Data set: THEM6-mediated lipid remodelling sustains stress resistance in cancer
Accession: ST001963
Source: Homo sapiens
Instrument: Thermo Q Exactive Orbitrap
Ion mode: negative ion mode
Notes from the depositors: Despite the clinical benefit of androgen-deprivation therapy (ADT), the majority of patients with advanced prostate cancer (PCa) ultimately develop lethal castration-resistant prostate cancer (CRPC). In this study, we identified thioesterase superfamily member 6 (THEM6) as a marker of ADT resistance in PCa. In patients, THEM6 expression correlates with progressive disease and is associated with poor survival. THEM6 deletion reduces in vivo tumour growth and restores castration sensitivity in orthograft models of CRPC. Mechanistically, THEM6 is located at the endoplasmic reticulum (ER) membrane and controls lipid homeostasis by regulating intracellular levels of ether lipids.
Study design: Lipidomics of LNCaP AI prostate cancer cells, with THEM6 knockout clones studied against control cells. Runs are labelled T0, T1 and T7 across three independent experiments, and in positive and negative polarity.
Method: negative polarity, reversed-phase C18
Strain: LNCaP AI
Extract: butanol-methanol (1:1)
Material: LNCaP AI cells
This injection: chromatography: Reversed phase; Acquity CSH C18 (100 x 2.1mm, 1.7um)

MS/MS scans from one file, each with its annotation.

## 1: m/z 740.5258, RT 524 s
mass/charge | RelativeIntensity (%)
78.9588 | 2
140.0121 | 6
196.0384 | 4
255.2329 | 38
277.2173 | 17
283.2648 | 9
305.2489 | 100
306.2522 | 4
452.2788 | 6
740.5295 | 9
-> Level 3: PE 16:0_20:3 | C41H76NO8P | [M-H]-.
Annotated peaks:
- 140.0121 C2H7NO4P-
- 196.0384 C5H11NO5P-
- 255.2329 C16H31O2-
- 277.2173 C18H29O2-
- 283.2648 C18H35O2-
- 305.2489 C20H33O2-
- 452.2788 C21H43NO7P-
- 740.5295 precursor

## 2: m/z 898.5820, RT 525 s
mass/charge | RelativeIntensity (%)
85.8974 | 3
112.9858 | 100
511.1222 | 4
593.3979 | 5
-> Ion formula C46H86NNaO12P-; adduct and structure open. This ion alone may not settle the call. Estimated probability 0.93.
Annotated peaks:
- 112.9858 C2H2NaO4-

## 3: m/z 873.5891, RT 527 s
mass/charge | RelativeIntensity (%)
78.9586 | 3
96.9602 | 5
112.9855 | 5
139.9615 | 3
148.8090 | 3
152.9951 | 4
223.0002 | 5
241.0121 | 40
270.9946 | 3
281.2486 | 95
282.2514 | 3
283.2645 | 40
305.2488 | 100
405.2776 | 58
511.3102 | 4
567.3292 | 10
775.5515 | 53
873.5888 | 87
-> Ion C47H86O12P-, likely [M-H]- of C47H87O12P; structure open. Likely class: Glycerophospholipids. Estimated probability 0.99.
Annotated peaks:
- 152.9951 C3H6O5P-
- 241.0121 C6H10O8P-
- 281.2486 C18H33O2-
- 283.2645 C18H35O2-
- 305.2488 C20H33O2-
- 405.2776 C21H42O5P-
- 567.3292 C27H52O10P-
- 775.5515 C42H80O10P- (loss of C5H6O2)
- 873.5888 precursor

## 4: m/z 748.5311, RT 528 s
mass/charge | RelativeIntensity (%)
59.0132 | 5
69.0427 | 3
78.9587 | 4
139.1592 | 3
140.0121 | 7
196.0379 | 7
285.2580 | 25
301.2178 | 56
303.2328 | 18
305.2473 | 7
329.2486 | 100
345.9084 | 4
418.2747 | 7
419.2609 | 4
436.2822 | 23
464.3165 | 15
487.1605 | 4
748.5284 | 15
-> Ion C43H75NO7P-, likely [M-H]- of C43H76NO7P; structure open. Likely class: Glycerophospholipids. Estimated probability 0.97.
Annotated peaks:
- 59.0132 C2H3O2-
- 140.0121 C2H7NO4P-
- 196.0379 C5H11NO5P-
- 285.2580 C21H33-
- 301.2178 C20H29O2-
- 303.2328 C20H31O2-
- 329.2486 C22H33O2-
- 418.2747 C21H41NO5P-
- 436.2822 C21H43NO6P-
- 464.3165 C23H47NO6P-
- 748.5284 precursor

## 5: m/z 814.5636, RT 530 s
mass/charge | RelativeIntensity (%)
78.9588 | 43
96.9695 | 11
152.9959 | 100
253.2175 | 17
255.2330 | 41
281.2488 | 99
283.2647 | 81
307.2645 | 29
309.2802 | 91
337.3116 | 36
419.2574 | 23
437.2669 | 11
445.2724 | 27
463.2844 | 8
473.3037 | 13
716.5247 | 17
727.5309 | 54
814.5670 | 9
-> Lipid: PS 18:1_20:1 (C44H82NO10P, [M-H]-). Chain lengths come from the fragments; sn-positions and double-bond positions are open.
Annotated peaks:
- 78.9588 O3P-
- 96.9695 H2O4P-
- 152.9959 C3H6O5P-
- 253.2175 C16H29O2-
- 255.2330 C16H31O2-
- 281.2488 C18H33O2-
- 283.2647 C18H35O2-
- 307.2645 C20H35O2-
- 309.2802 C20H37O2-
- 337.3116 C22H41O2-
- 419.2574 C21H40O6P-
- 437.2669 C21H42O7P-
- 445.2724 C23H42O6P-
- 463.2844 C23H44O7P-
- 473.3037 C25H46O6P-
- 716.5247 C39H75NO8P- (loss of C5H6O2)
- 814.5670 precursor

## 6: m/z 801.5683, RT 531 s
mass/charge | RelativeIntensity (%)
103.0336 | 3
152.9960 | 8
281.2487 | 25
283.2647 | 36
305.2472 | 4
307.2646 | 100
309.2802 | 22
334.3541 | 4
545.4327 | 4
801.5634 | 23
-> Fragments are those of a phosphatidylglycerol (or its isomer BMP). Mass fits PG 38:2, C44H83O10P, as [M-H]-.
Annotated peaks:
- 152.9960 C3H6O5P-
- 281.2487 C18H33O2-
- 283.2647 C18H35O2-
- 307.2646 C20H35O2-
- 309.2802 C20H37O2-
- 545.4327 C31H62O5P-
- 801.5634 precursor

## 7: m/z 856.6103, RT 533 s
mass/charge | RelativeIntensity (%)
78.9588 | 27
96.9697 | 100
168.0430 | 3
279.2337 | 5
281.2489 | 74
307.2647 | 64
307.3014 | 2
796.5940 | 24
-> Ion C47H87NO10P-, likely [M+HCOO]- of C46H86NO8P; structure open. Likely class: Glycerophospholipids. Estimated probability 0.97.
Annotated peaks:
- 78.9588 O3P-
- 96.9697 H2O4P-
- 279.2337 C18H31O2-
- 281.2489 C18H33O2-
- 307.2647 C20H35O2-

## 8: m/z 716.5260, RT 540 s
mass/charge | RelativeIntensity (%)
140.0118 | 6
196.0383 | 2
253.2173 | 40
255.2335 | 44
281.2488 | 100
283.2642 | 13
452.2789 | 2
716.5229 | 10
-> phosphatidylethanolamine; PE 16:0_18:1; C39H76NO8P; [M-H]-.
Annotated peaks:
- 140.0118 C2H7NO4P-
- 253.2173 C16H29O2-
- 255.2335 C16H31O2-
- 281.2488 C18H33O2-
- 283.2642 C18H35O2-
- 716.5229 precursor

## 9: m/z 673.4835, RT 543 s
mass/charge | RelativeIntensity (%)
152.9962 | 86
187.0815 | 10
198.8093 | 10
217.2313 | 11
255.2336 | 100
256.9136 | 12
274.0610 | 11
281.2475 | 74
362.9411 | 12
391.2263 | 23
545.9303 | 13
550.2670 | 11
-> Fragments are those of a phosphatidic acid. Mass fits PA 16:0_18:1, C37H71O8P, as [M-H]-. Chain lengths come from the fragments; sn-positions and double-bond positions are open.
Annotated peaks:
- 152.9962 C3H6O5P-
- 255.2336 C16H31O2-
- 274.0610 C11H15O6P-•
- 281.2475 C18H33O2-
- 391.2263 C19H36O6P-

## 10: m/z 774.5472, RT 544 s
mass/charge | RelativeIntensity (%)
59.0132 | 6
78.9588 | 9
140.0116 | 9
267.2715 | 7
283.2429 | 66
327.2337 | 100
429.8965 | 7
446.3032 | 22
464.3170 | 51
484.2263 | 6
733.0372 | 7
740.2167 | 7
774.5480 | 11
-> Ion formula C45H77NO7P-; adduct and structure open. Likely class: Glycerophospholipids. Estimated probability 1.00.
Annotated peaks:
- 59.0132 C2H3O2-
- 78.9588 O3P-
- 140.0116 C2H7NO4P-
- 283.2429 C21H31-
- 327.2337 C22H31O2-
- 446.3032 C23H45NO5P-
- 774.5480 precursor

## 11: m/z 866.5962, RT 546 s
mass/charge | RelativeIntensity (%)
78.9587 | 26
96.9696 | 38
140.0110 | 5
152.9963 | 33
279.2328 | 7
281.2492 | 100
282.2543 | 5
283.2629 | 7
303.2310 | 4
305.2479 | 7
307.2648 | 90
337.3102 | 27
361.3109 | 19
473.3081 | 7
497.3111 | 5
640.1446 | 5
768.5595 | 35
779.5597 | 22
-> Fragments are those of a phosphatidylserine. Mass fits PS 42:4, C48H86NO10P, as [M-H]-.
Annotated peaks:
- 78.9587 O3P-
- 96.9696 H2O4P-
- 140.0110 C2H7NO4P-
- 152.9963 C3H6O5P-
- 279.2328 C18H31O2-
- 281.2492 C18H33O2-
- 305.2479 C20H33O2-
- 307.2648 C20H35O2-
- 337.3102 C22H41O2-
- 361.3109 C24H41O2-
- 473.3081 C32H41O3-
- 779.5597 C45H80O8P- (loss of C3H5NO2)

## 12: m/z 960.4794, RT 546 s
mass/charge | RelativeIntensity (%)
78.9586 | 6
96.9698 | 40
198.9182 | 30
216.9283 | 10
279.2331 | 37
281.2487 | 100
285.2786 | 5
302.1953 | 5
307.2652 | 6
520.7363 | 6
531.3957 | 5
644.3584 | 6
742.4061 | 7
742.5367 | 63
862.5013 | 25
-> No confident match or formula.

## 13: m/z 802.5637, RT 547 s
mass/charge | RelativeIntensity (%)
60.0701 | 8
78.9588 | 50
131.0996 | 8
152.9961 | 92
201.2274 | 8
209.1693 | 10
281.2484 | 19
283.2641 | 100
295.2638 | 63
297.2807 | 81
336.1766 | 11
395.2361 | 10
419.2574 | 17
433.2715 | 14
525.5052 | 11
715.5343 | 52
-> Ion C43H81NO10P-, likely [M-H]- of C43H82NO10P; structure open. Likely class: Glycerophospholipids. Estimated probability 0.98.
Annotated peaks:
- 78.9588 O3P-
- 152.9961 C3H6O5P-
- 281.2484 C18H33O2-
- 283.2641 C18H35O2-
- 295.2638 C19H35O2-
- 297.2807 C19H37O2-
- 336.1766 C25H22N-
- 395.2361 C22H36O4P-
- 419.2574 C21H40O6P-
- 433.2715 C22H42O6P-
- 525.5052 C37H65O-

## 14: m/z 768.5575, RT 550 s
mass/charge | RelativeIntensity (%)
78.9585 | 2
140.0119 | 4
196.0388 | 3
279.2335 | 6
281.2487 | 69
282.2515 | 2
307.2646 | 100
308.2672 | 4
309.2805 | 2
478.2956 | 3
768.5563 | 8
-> [M-H]- of PE 18:1_20:2, C43H80NO8P (rule-based lipid annotation).
Annotated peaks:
- 140.0119 C2H7NO4P-
- 279.2335 C18H31O2-
- 281.2487 C18H33O2-
- 307.2646 C20H35O2-
- 768.5563 precursor

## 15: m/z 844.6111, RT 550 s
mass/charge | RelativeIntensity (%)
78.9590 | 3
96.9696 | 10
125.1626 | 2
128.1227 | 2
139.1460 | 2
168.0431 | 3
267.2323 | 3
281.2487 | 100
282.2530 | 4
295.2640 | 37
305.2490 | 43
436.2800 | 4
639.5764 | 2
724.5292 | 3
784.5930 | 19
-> Best ion formula, uncertain: C46H87NO10P-.
Annotated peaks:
- 96.9696 H2O4P-
- 281.2487 C18H33O2-
- 295.2640 C19H35O2-
- 305.2490 C20H33O2-

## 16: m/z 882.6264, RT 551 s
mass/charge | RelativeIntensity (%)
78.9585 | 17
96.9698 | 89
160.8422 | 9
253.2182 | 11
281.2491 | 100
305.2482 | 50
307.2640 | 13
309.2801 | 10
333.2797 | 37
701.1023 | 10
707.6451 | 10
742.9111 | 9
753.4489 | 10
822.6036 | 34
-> Level 3: PC 40:4 | C48H88NO8P | [M+HCOO]-. Sum composition; the individual chains are not resolved.
Annotated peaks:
- 78.9585 O3P-
- 96.9698 H2O4P-
- 253.2182 C16H29O2-
- 281.2491 C18H33O2-
- 305.2482 C20H33O2-
- 307.2640 C20H35O2-
- 309.2801 C20H37O2-
- 333.2797 C22H37O2-
- 822.6036 C47H85NO8P- (loss of C2H4O2)

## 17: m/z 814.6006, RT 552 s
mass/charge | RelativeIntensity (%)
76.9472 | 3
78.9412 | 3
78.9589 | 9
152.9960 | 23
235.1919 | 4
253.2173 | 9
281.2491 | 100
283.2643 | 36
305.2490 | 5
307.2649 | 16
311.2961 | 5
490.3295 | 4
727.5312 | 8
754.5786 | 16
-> Ion C45H85NO9P-, likely [M+HCOO]- of C44H84NO7P; structure open. Likely class: Glycerophospholipids. Estimated probability 0.96.
Annotated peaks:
- 78.9589 O3P-
- 152.9960 C3H6O5P-
- 253.2173 C16H29O2-
- 281.2491 C18H33O2-
- 283.2643 C18H35O2-
- 305.2490 C20H33O2-
- 307.2649 C20H35O2-
- 311.2961 C20H39O2-
- 490.3295 C25H49NO6P-
- 754.5786 C43H81NO7P- (loss of C2H4O2)

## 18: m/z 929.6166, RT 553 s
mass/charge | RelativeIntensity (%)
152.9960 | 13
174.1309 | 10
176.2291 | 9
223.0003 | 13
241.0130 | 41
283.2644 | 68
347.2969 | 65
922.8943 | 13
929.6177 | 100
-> PI 18:0_23:3, C50H91O13P, [M-H]-; phosphatidylinositol by its class-specific fragments.
Annotated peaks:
- 152.9960 C3H6O5P-
- 241.0130 C6H10O8P-
- 283.2644 C18H35O2-
- 347.2969 C23H39O2-
- 929.6177 precursor

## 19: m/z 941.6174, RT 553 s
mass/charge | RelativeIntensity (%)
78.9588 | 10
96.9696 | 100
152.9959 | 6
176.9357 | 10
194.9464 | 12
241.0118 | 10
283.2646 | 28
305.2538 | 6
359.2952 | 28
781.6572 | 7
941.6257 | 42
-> Lipid: PI 18:0_24:4 (C51H91O13P, [M-H]-).
Annotated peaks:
- 78.9588 O3P-
- 96.9696 H2O4P-
- 152.9959 C3H6O5P-
- 241.0118 C6H10O8P-
- 283.2646 C18H35O2-
- 359.2952 C24H39O2-

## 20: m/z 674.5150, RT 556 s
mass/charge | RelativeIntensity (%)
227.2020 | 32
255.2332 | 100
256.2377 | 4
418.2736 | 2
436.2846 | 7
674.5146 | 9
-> Ion formula C37H73NO7P-; adduct and structure open. Likely class: Glycerophospholipids. Estimated probability 0.95.
Annotated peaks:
- 227.2020 C14H27O2-
- 255.2332 C16H31O2-
- 436.2846 C21H43NO6P-
- 674.5146 precursor

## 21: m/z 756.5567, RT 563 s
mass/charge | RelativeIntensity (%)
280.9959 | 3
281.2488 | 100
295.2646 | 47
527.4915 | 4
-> Best ion formula, uncertain: C42H79NO8P-.
Annotated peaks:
- 281.2488 C18H33O2-
- 295.2646 C19H35O2-

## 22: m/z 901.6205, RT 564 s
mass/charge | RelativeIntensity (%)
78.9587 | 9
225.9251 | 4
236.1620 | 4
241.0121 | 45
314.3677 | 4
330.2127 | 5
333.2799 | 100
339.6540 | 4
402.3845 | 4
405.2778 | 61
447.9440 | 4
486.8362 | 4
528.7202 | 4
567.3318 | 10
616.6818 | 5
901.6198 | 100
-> Ion C49H90O12P-, likely [M-H]- of C49H91O12P; structure open. Likely class: Glycerophospholipids. Estimated probability 0.99.
Annotated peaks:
- 78.9587 O3P-
- 241.0121 C6H10O8P-
- 333.2799 C22H37O2-
- 405.2778 C21H42O5P-
- 567.3318 C27H52O10P-
- 901.6198 precursor

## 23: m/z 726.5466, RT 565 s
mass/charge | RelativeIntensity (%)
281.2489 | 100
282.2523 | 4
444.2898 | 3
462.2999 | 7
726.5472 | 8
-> Ion formula C41H77NO7P-; adduct and structure open. Likely class: Glycerophospholipids. Estimated probability 1.00.
Annotated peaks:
- 281.2489 C18H33O2-
- 462.2999 C23H45NO6P-
- 726.5472 precursor

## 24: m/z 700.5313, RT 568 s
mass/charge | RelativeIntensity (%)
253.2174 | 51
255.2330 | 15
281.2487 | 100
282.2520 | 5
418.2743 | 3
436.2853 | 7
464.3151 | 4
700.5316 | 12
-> Ion formula C39H75NO7P-; adduct and structure open. Likely class: Glycerophospholipids. Estimated probability 1.00.
Annotated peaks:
- 253.2174 C16H29O2-
- 255.2330 C16H31O2-
- 281.2487 C18H33O2-
- 436.2853 C21H43NO6P-
- 700.5316 precursor

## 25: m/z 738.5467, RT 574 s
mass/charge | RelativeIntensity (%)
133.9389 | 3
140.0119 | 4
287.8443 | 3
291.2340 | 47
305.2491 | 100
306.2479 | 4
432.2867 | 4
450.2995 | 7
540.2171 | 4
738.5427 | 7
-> Ion C42H77NO7P-, likely [M-H]- of C42H78NO7P; structure open. Likely class: Glycerophospholipids. Estimated probability 0.98.
Annotated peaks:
- 140.0119 C2H7NO4P-
- 291.2340 C19H31O2-
- 305.2491 C20H33O2-
- 450.2995 C22H45NO6P-
- 738.5427 precursor

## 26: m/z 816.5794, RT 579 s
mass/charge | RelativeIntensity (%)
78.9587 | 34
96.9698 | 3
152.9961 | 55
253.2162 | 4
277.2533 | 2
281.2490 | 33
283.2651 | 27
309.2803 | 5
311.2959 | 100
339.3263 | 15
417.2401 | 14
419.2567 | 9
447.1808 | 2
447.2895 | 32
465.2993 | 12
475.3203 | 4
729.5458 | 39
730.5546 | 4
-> Head-group and chain ions give phosphatidylserine: PS 18:1_20:0, C44H84NO10P, [M-H]-.
Annotated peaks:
- 78.9587 O3P-
- 152.9961 C3H6O5P-
- 281.2490 C18H33O2-
- 283.2651 C18H35O2-
- 309.2803 C20H37O2-
- 311.2959 C20H39O2-
- 339.3263 C22H43O2-
- 417.2401 C21H38O6P-
- 419.2567 C21H40O6P-
- 465.2993 C23H46O7P-
- 729.5458 C41H78O8P- (loss of C3H5NO2)

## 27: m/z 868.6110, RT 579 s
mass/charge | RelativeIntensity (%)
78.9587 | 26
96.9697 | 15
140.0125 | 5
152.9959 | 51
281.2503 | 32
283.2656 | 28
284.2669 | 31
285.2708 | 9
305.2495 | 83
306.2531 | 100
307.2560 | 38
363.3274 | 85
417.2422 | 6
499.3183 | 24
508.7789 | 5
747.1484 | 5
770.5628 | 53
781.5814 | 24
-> Head-group and chain ions give phosphatidylserine: PS 18:1_24:2, C48H88NO10P, [M-H]-.
Annotated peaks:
- 78.9587 O3P-
- 96.9697 H2O4P-
- 140.0125 C2H7NO4P-
- 152.9959 C3H6O5P-
- 283.2656 C18H35O2-
- 305.2495 C20H33O2-
- 363.3274 C24H43O2-
- 499.3183 C27H48O6P-
- 770.5628 C47H79O6P-•

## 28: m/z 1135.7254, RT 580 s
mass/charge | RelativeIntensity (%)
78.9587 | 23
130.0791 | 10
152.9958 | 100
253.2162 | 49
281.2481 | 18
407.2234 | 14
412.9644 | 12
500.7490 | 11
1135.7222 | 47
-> Unassigned.

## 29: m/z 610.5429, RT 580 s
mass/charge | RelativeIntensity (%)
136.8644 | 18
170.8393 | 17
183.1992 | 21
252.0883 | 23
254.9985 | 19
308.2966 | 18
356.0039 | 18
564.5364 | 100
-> Ion formula C37H72NO5-; adduct and structure open. Likely class: Sphingolipids. Estimated probability 0.96.
Annotated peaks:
- 308.2966 C20H38NO-
- 564.5364 C36H70NO3- (loss of CH2O2)
